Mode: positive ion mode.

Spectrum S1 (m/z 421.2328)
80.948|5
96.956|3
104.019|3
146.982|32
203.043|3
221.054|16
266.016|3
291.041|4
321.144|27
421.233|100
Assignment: Ion C18H39NaO7P+, likely [M+Na]+ of C18H39O7P; structure open. Class: Organic phosphoric acids and derivatives. (p = 0.98). Retention time: 6.5 min.
Ranked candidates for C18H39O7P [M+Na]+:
  17% Tri(butoxyethyl)phosphate, CCCCOCCOP(=O)(OCCOCCCC)OCCOCCCC
  83% none of these
Annotated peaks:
  146.982 = C2H5NaO4P+
  203.043 = C6H13NaO4P+
  221.054 = C6H15NaO5P+
  321.144 = C12H27NaO6P+ (loss of C6H12O)
  421.233 = C18H39NaO7P+ precursor

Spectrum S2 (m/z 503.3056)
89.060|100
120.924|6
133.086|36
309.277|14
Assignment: C22H46O12, seen as [M+H]+; assigned to undecaethylene glycol, OCCOCCOCCOCCOCCOCCOCCOCCOCCOCCOCCO. Class: Organooxygen compounds. (p = 0.91). Retention time: 6.9 min.
Ranked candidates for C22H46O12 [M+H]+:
  91% undecaethylene glycol, OCCOCCOCCOCCOCCOCCOCCOCCOCCOCCOCCO
  9% none of these
Annotated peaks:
  89.060 = C4H9O2+ (*CCOCCO)
  133.086 = C6H13O3+ (*CCOCCOCCO)

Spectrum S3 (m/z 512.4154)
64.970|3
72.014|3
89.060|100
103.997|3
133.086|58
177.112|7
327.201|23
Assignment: Ion C26H58NO8+, likely [M+NH4]+ of C26H54O8; structure open. Class: Organooxygen compounds. (p = 0.96). Retention time: 6.9 min.
Ranked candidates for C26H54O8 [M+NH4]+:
  30% Dodecylheptaglycol, CCCCCCCCCCCCOCCOCCOCCOCCOCCOCCOCCO
  5% CCCCCCCCCCC(C)OCCOCCOCCOCCOCCOCCOCCO (in silico)
  65% none of these
Annotated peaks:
  89.060 = C4H9O2+
  133.086 = C6H13O3+
  177.112 = C8H17O4+
  327.201 = C14H31O8+ (loss of C12H27N)

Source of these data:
Instrument: Q Exactive
Sample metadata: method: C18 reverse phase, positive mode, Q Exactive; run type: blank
Study: ONR Primary - Stool
MassIVE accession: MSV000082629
